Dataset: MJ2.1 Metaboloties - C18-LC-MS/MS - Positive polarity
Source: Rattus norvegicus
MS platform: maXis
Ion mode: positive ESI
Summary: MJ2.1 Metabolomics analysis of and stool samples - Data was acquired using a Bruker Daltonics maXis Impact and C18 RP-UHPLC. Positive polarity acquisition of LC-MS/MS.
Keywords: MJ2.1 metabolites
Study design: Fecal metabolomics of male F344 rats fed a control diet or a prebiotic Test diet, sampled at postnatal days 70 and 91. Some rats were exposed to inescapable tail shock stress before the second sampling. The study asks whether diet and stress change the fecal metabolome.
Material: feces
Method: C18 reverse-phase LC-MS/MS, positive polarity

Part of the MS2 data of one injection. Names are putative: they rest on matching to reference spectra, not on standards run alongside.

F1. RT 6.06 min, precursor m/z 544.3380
60.0812 : 3
86.0964 : 20 [C5H12N+]
104.1069 : 82 [C5H14NO+]
125.0000 : 5 [C2H6O4P+]
184.0733 : 100 [C5H15NO4P+]
187.1127 : 6 [C13H15O+]
200.8905 : 4
316.7498 : 3
378.8875 : 3
526.3358 : 5
544.3379 : 15 [C28H51NO7P+ precursor]
Call: lysophosphatidylcholine; LPC 20:4; C28H50NO7P; [M+H]+. The chain is known only by its carbons and double bonds.

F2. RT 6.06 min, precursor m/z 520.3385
60.0810 : 3
86.0966 : 21 [C5H12N+]
93.0700 : 4
104.1070 : 85 [C5H14NO+]
124.9999 : 4
184.0733 : 100 [C5H15NO4P+]
198.0624 : 3
462.4408 : 3
502.3317 : 3
518.4694 : 3
520.3423 : 21 [C26H51NO7P+ precursor]
Call: Lipid: LPC 18:2 (C26H50NO7P, [M+H]+).

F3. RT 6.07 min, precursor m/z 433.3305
69.0704 : 11 [C5H9+]
81.0702 : 7 [C6H9+]
95.0856 : 10 [C7H11+]
107.0857 : 10 [C8H11+]
109.1017 : 11 [C8H13+]
119.0857 : 9 [C9H11+]
121.1017 : 11 [C9H13+]
123.1169 : 7 [C9H15+]
125.0600 : 7 [C7H9O2+]
133.1013 : 6 [C10H13+]
135.0809 : 7 [C9H11O+]
145.1014 : 6 [C11H13+]
149.0599 : 34 [C9H9O2+]
165.0913 : 26 [C10H13O2+]
175.1119 : 31 [C12H15O+]
189.1282 : 10 [C13H17O+]
239.1435 : 25
257.1533 : 44
275.1631 : 100 [C17H23O3+]
397.3101 : 25 [C27H41O2+]
415.3209 : 32 [C27H43O3+]
433.3320 : 7 [C27H45O4+ precursor]
Call: Ion formula C27H45O4+; adduct and structure open.

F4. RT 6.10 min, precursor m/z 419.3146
57.0703 : 5 [C4H9+]
69.0702 : 19 [C5H9+]
71.0857 : 5 [C5H11+]
81.0700 : 18 [C6H9+]
83.0857 : 19 [C6H11+]
93.0698 : 12 [C7H9+]
95.0855 : 6 [C7H11+]
107.0856 : 12 [C8H11+]
109.1013 : 6 [C8H13+]
111.0806 : 4
121.1013 : 12 [C9H13+]
145.1013 : 6 [C11H13+]
147.1165 : 4
149.1323 : 20 [C11H17+]
157.1013 : 4
159.1175 : 5 [C12H15+]
167.1427 : 5 [C11H19O+]
215.1441 : 3
217.1587 : 16 [C15H21O+]
383.2940 : 17 [C26H39O2+]
401.3045 : 100 [C26H41O3+]
402.3076 : 15
Call: Ion formula C26H43O4+; adduct and structure open.

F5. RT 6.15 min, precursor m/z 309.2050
55.0548 : 9 [C4H7+]
67.0545 : 32 [C5H7+]
69.0703 : 8 [C5H9+]
71.0858 : 7 [C5H11+]
81.0701 : 10 [C6H9+]
89.0601 : 13
93.0698 : 7 [C7H9+]
99.0808 : 7 [C6H11O+]
107.0857 : 15 [C8H11+]
109.1013 : 11 [C8H13+]
135.0801 : 10 [C9H11O+]
151.0970 : 25 [C6H15O4+]
151.1116 : 14 [C10H15O+]
153.0907 : 11 [C9H13O2+]
165.0914 : 90 [C10H13O2+]
171.1014 : 24 [C9H15O3+]
177.1263 : 8
245.1889 : 25 [C17H25O+]
263.2003 : 10 [C17H27O2+]
284.7874 : 7
291.1951 : 100 [C18H27O3+]
292.1959 : 7
Call: Ion formula C18H29O4+; adduct and structure open.

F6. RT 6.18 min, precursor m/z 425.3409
69.0703 : 6 [C5H9+]
81.0698 : 8 [C6H9+]
90.9765 : 5
93.0697 : 4 [C7H9+]
95.0855 : 13 [C7H11+]
99.0806 : 4
109.1010 : 20 [C8H13+]
147.1168 : 4 [C11H15+]
149.0962 : 100 [C10H13O+]
150.0992 : 6
161.0963 : 5 [C11H13O+]
165.0906 : 17 [C10H13O2+]
189.1275 : 8 [C13H17O+]
252.1782 : 3
368.7620 : 4
425.3401 : 20 [C29H45O2+ precursor]
Call: Ion formula C29H45O2+; adduct and structure open. Likely class: Prenol lipids.

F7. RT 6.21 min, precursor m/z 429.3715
69.0700 : 8 [C5H9+]
81.0699 : 5 [C6H9+]
83.0854 : 5 [C6H11+]
95.0855 : 7 [C7H11+]
109.1012 : 6 [C8H13+]
121.1015 : 3
123.1165 : 4
149.0960 : 100 [C10H13O+]
175.1119 : 14 [C12H15O+]
189.1273 : 85 [C13H17O+]
190.1298 : 5
191.1064 : 4 [C12H15O2+]
203.1432 : 13 [C14H19O+]
411.3210 : 13
Call: Ion formula C29H49O2+; adduct and structure open. Likely class: Prenol lipids.
Chance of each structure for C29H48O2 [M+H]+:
- CC(C)=CCCC(C)CCCC(C)CCCC1(C)CCc2c(C)c(O)c(C)c(C)c2O1 9%
- Cc1cc(C)c2c(c1C)OC(C)(CCCC(C)CCCC(C)CCCC1(C)CO1)CC2 (in silico) 6%
- Cc1cc(C)c2c(c1C)OC(C)(CCCC(C)CCCC(C)CCCC(C)C=O)CC2 (in silico) 4%
- not listed 81%

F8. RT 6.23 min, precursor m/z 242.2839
57.0703 : 31 [C4H9+]
71.0858 : 24 [C5H11+]
85.1013 : 15 [C6H13+]
115.9790 : 1
131.9742 : 3
149.9846 : 3
159.9693 : 4
177.9794 : 5
242.2841 : 100 [C16H36N+ precursor]
Call: Ion formula C16H36N+; adduct and structure open. Likely class: Organonitrogen compounds.

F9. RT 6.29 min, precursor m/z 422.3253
81.0700 : 7 [C6H9+]
95.0855 : 9 [C7H11+]
107.0855 : 7 [C8H11+]
109.1011 : 8 [C8H13+]
133.1009 : 8 [C10H13+]
145.1011 : 37 [C11H13+]
147.1169 : 8 [C11H15+]
149.1324 : 13 [C11H17+]
159.1170 : 7 [C12H15+]
199.1481 : 8 [C15H19+]
201.1637 : 7 [C15H21+]
213.1634 : 12 [C16H21+]
215.1800 : 14 [C16H23+]
309.2568 : 100 [C23H33+]
310.2596 : 8
319.2421 : 9 [C24H31+]
337.2523 : 32 [C24H33O+]
355.2631 : 82 [C24H35O2+]
356.2674 : 9
369.2791 : 30 [C25H37O2+]
373.2736 : 65 [C24H37O3+]
405.2999 : 47 [C25H41O4+]
Call: Ion formula C25H44NO4+; adduct and structure open. Likely class: Steroids and steroid derivatives.

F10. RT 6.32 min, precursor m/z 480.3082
62.0605 : 7 [C2H8NO+]
69.0701 : 12 [C5H9+]
75.9932 : 5
81.0699 : 20 [C6H9+]
83.0858 : 10 [C6H11+]
95.0856 : 24 [C7H11+]
106.1328 : 5
109.1013 : 21 [C8H13+]
121.1008 : 7 [C9H13+]
137.1321 : 6 [C10H17+]
138.9679 : 5
149.0963 : 51 [C10H13O+]
155.0114 : 5
165.0911 : 100 [C10H13O2+]
205.1223 : 8 [C13H17O2+]
211.8904 : 6
339.2899 : 68 [C21H39O3+]
340.2935 : 5
425.3403 : 7
426.3471 : 10
427.3596 : 8
434.3672 : 5
Call: LPE 18:1, C23H46NO7P, [M+H]+; lysophosphatidylethanolamine by its class-specific fragments. The chain is known only by its carbons and double bonds.

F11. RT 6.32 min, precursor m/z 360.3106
60.0447 : 82 [C2H6NO+]
77.9972 : 4
81.0699 : 9 [C6H9+]
83.0858 : 6 [C6H11+]
86.0598 : 8 [C4H8NO+]
95.0854 : 9 [C7H11+]
102.0548 : 24 [C4H8NO2+]
109.1009 : 4 [C8H13+]
121.1006 : 5 [C9H13+]
135.1169 : 7 [C10H15+]
140.9760 : 4
163.0750 : 8
215.1245 : 4
264.2685 : 57 [C18H34N+]
265.2524 : 23 [C18H33O+]
282.2786 : 100 [C18H36NO+]
300.2883 : 8 [C18H38NO2+]
306.2777 : 7 [C20H36NO+]
324.2895 : 25 [C20H38NO2+]
342.2997 : 84 [C20H40NO3+]
343.3029 : 6
Call: Lipid Cer 20:0;O3 (C20H41NO4, [M+H]+), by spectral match. Belongs to ceramide.

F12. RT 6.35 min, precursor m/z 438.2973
84.0809 : 6 [C5H10N+]
95.0854 : 6 [C7H11+]
109.1009 : 8
119.0853 : 5
121.1013 : 4
155.0101 : 7 [C3H8O5P+]
266.2555 : 4
266.2837 : 100 [C18H36N+]
267.2875 : 6
284.2953 : 41 [C18H38NO+]
420.2863 : 19 [C21H43NO5P+]
438.2951 : 28 [C21H45NO6P+ precursor]
Call: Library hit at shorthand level: LPE O-16:1 | C21H44NO6P | [M+H]+. (ether lysophosphatidylethanolamine)

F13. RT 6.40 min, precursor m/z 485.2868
57.0703 : 14
71.0858 : 13
81.0701 : 5
83.0856 : 4
85.1013 : 8
95.0856 : 8
98.9839 : 7
109.1012 : 5 [C8H13+]
155.0104 : 12 [C3H8O5P+]
313.2729 : 100 [C19H37O3+]
314.2762 : 10
449.2669 : 5 [C22H42O7P+]
Call: C22H45O9P, [M+H]+: LPG 16:0 or an isomer (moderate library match). Compound class: lysophosphatidylglycerol.

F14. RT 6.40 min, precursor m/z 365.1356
81.0699 : 2 [C6H9+]
95.0853 : 2 [C7H11+]
137.0595 : 18 [C8H9O2+]
138.0630 : 5
177.0908 : 17 [C11H13O2+]
178.0943 : 15
191.1062 : 4 [C12H15O2+]
192.1107 : 3
365.1356 : 100 [C20H22NaO5+ precursor]
Call: Ion C20H22NaO5+, likely [M+Na]+ of C20H22O5; structure open.

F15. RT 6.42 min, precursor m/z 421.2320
95.0856 : 2 [C7H11+]
109.1010 : 1
121.1014 : 1
145.1017 : 1
146.9817 : 37 [C2H5NaO4P+]
203.0442 : 6 [C6H13NaO4P+]
221.0548 : 11 [C6H15NaO5P+]
309.2591 : 1
321.1434 : 29 [C12H27NaO6P+]
325.2528 : 2
371.2592 : 2
372.2627 : 1
421.2326 : 100 [C18H39NaO7P+ precursor]
Call: Ion C18H39NaO7P+, likely [M+Na]+ of C18H39O7P; structure open. Likely class: Organic phosphoric acids and derivatives.
Chance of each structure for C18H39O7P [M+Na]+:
- Tri(butoxyethyl)phosphate, CCCCOCCOP(=O)(OCCOCCCC)OCCOCCCC 17%
- not listed 83%

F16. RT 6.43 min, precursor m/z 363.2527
81.0699 : 8 [C6H9+]
95.0852 : 6 [C7H11+]
137.0596 : 68 [C8H9O2+]
163.0752 : 18 [C10H11O2+]
177.0909 : 100 [C11H13O2+]
178.0950 : 5
191.1064 : 20 [C12H15O2+]
217.1220 : 7 [C14H17O2+]
345.2432 : 9 [C22H33O3+]
Call: Ion formula C22H35O4+; adduct and structure open.

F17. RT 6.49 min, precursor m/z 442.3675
69.0702 : 11 [C5H9+]
81.0700 : 12 [C6H9+]
93.0697 : 6 [C7H9+]
95.0855 : 16 [C7H11+]
107.0853 : 6 [C8H11+]
109.1009 : 15 [C8H13+]
119.0851 : 6 [C9H11+]
121.1010 : 12 [C9H13+]
123.1168 : 6 [C9H15+]
133.1010 : 11 [C10H13+]
135.1166 : 11 [C10H15+]
145.1008 : 4 [C11H13+]
147.1162 : 10 [C11H15+]
149.0958 : 57 [C10H13O+]
149.1325 : 5 [C11H17+]
165.0905 : 15 [C10H13O2+]
175.1471 : 5
360.3271 : 10 [C24H42NO+]
384.3248 : 10 [C26H42NO+]
424.3582 : 16 [C29H46NO+]
425.3441 : 15
442.3686 : 100 [C29H48NO2+ precursor]
Call: Tentative composition C29H48NO2+.
Chance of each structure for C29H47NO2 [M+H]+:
- CC1CCC2(C)CCC3(C)C(=CC(=O)C4C5(C)CCC(O)C(C)(N)C5CCC43C)C2C1C 12%
- not listed 88%

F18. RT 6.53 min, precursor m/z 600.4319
57.0703 : 54 [C4H9+]
59.0498 : 6 [C3H7O+]
71.0857 : 72 [C5H11+]
85.1012 : 90 [C6H13+]
89.0596 : 66 [C4H9O2+]
103.0388 : 100 [C4H7O3+]
133.0855 : 41 [C6H13O3+]
140.0681 : 7
141.1636 : 11 [C10H21+]
147.0654 : 7 [C6H11O4+]
175.0986 : 7
186.9618 : 7
273.7343 : 6
370.0290 : 7
385.2053 : 10 [C16H33O10+]
Call: Ion C29H62NO11+, likely [M+NH4]+ of C29H58O11; structure open.
Chance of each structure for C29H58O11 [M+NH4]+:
- CCCCCCCCCCCOCCOCCOCCOCCOCCOCCOCCOCCOCC(=O)O (in silico) 19%
- not listed 81%

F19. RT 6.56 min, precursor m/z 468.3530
57.0704 : 70 [C4H9+]
69.0705 : 10 [C5H9+]
71.0858 : 100 [C5H11+]
85.1012 : 92 [C6H13+]
89.0597 : 21 [C4H9O2+]
99.1170 : 8 [C7H15+]
103.0389 : 69 [C4H7O3+]
103.0754 : 14 [C5H11O2+]
121.0859 : 9 [C5H13O3+]
131.0707 : 12 [C6H11O3+]
133.0864 : 43 [C6H13O3+]
141.1636 : 11 [C10H21+]
147.0641 : 12
155.0105 : 43
190.1648 : 9
207.1224 : 35 [C9H19O5+]
253.1282 : 19 [C10H21O7+]
283.1758 : 9 [C12H27O7+]
Call: Ion C23H50NO8+, likely [M+NH4]+ of C23H46O8; structure open. Likely class: Carboxylic acids and derivatives.
Chance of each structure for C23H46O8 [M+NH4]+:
- CCCCCCCCCCOCC(C)OCCOCCOCCOCCOCC(=O)O (in silico) 15%
- not listed 85%

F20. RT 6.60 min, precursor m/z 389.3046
81.0700 : 25 [C6H9+]
95.0855 : 21 [C7H11+]
107.0856 : 9 [C8H11+]
109.1015 : 10 [C8H13+]
119.0854 : 8 [C9H11+]
121.1011 : 19 [C9H13+]
133.1011 : 16 [C10H13+]
135.1167 : 24 [C10H15+]
147.1168 : 16 [C11H15+]
149.1325 : 17 [C11H17+]
161.1324 : 20 [C12H17+]
163.1474 : 7 [C12H19+]
175.1483 : 20 [C13H19+]
189.1638 : 8 [C14H21+]
201.1630 : 7 [C15H21+]
215.1797 : 21 [C16H23+]
235.1699 : 8 [C15H23O2+]
243.2095 : 8 [C18H27+]
321.2570 : 17 [C24H33+]
339.2680 : 16 [C24H35O+]
371.2950 : 100 [C25H39O2+]
372.2978 : 18
Call: Ion formula C25H41O3+; adduct and structure open. Likely class: Steroids and steroid derivatives.

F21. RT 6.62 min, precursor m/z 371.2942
81.0700 : 26 [C6H9+]
83.0856 : 12 [C6H11+]
95.0854 : 23 [C7H11+]
107.0854 : 17 [C8H11+]
109.1013 : 23 [C8H13+]
121.1012 : 22 [C9H13+]
133.1009 : 12 [C10H13+]
135.1165 : 23 [C10H15+]
147.1168 : 19 [C11H15+]
149.1330 : 21 [C11H17+]
161.1328 : 21 [C12H17+]
175.1483 : 18 [C13H19+]
189.1636 : 12 [C14H21+]
209.1539 : 12 [C13H21O2+]
211.1477 : 13 [C16H19+]
215.1790 : 21 [C16H23+]
235.1688 : 16 [C15H23O2+]
243.2097 : 12 [C18H27+]
261.1843 : 16 [C17H25O2+]
321.2583 : 14 [C24H33+]
339.2689 : 13 [C24H35O+]
371.2943 : 100 [C25H39O2+ precursor]
Call: Ion formula C25H39O2+; adduct and structure open. Likely class: Steroids and steroid derivatives.

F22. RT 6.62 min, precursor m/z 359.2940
67.0546 : 17 [C5H7+]
81.0699 : 68 [C6H9+]
83.0856 : 11 [C6H11+]
93.0698 : 27 [C7H9+]
95.0855 : 100 [C7H11+]
107.0856 : 35 [C8H11+]
109.1010 : 59 [C8H13+]
121.1011 : 52 [C9H13+]
123.1166 : 24 [C9H15+]
133.1009 : 24 [C10H13+]
135.1169 : 84 [C10H15+]
147.1167 : 17 [C11H15+]
149.1326 : 90 [C11H17+]
163.1479 : 49 [C12H19+]
175.1480 : 11 [C13H19+]
177.1633 : 26 [C13H21+]
181.1219 : 18 [C11H17O2+]
195.1380 : 34 [C12H19O2+]
249.1850 : 26 [C16H25O2+]
323.2712 : 20
341.2829 : 16 [C24H37O+]
359.2942 : 79 [C24H39O2+ precursor]
Call: Lithocholic acid, C24H40O3, [M+H-H2O]+, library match (level 2). SMILES C1(O)CCC2(C)C(CCC3C2CCC2(C)C(C(C)CCC(=O)O)CCC32)C1. Class: Lipids and lipid-like molecules / Steroids and steroid derivatives.

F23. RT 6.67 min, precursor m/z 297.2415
55.0547 : 9 [C4H7+]
57.0704 : 8 [C4H9+]
67.0546 : 41 [C5H7+]
69.0700 : 14 [C5H9+]
71.0858 : 13 [C5H11+]
81.0700 : 84 [C6H9+]
83.0856 : 12 [C6H11+]
93.0697 : 7 [C7H9+]
95.0855 : 100 [C7H11+]
97.0648 : 7 [C6H9O+]
97.1011 : 8 [C7H13+]
109.1011 : 65 [C8H13+]
121.1008 : 12 [C9H13+]
123.1167 : 23 [C9H15+]
125.0961 : 10 [C8H13O+]
133.1007 : 7 [C10H13+]
135.1161 : 9 [C10H15+]
145.1009 : 12 [C11H13+]
161.1324 : 7 [C12H17+]
232.9275 : 8
261.2196 : 7
279.2313 : 52 [C18H31O2+]
Call: Ion formula C18H33O3+; adduct and structure open.

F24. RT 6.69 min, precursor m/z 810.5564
57.0704 : 16 [C4H9+]
71.0857 : 31 [C5H11+]
85.1011 : 18 [C6H13+]
87.0440 : 24 [C4H7O2+]
89.0597 : 100 [C4H9O2+]
121.0645 : 16 [C8H9O+]
133.0861 : 60 [C6H13O3+]
147.0802 : 4 [C10H11O+]
164.9520 : 3
165.0907 : 6 [C10H13O2+]
168.9499 : 4
177.1123 : 19 [C8H17O4+]
247.2053 : 23 [C17H27O+]
291.2317 : 24 [C19H31O2+]
396.4533 : 4
678.4602 : 4 [C38H64NO9+]
Call: Ion C41H80NO14+, likely [M+NH4]+ of C41H76O14; structure open. Likely class: Phenol ethers.
Chance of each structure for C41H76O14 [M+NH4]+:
- CCCCCCCCCc1ccc(OCCOCCOCCOCCOCCOCCOCCOCCOCCOCCOCCOCCOCCO)cc1 46%
- CCCCCCC(C)(C)c1ccc(OCCOCCOCCOCCOCCOCCOCCOCCOCCOCCOCCOCCOCCO)cc1 7%
- CCC(C)CCC(CC)c1ccc(OCCOCCOCCOCCOCCOCCOCCOCCOCCOCCOCCOCCOCCO)cc1 5%
- CCCCCC(C)(CC)c1ccc(OCCOCCOCCOCCOCCOCCOCCOCCOCCOCCOCCOCCOCCO)cc1 4%
- not listed 38%

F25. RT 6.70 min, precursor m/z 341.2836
67.0545 : 4 [C5H7+]
81.0701 : 15 [C6H9+]
85.0648 : 7 [C5H9O+]
95.0854 : 14 [C7H11+]
105.0699 : 6 [C8H9+]
107.0855 : 4 [C8H11+]
109.1012 : 13 [C8H13+]
119.0854 : 5 [C9H11+]
121.1012 : 7 [C9H13+]
131.0854 : 4 [C10H11+]
133.1018 : 4 [C10H13+]
135.1165 : 18 [C10H15+]
149.1321 : 7 [C11H17+]
163.1472 : 4 [C12H19+]
173.1317 : 4 [C13H17+]
175.1476 : 5 [C13H19+]
187.1486 : 12 [C14H19+]
213.1629 : 29 [C16H21+]
227.1796 : 7 [C17H23+]
323.2732 : 100 [C24H35+]
324.2766 : 13
341.2838 : 71 [C24H37O+ precursor]
Call: Ion formula C24H37O+; adduct and structure open. Likely class: Steroids and steroid derivatives.
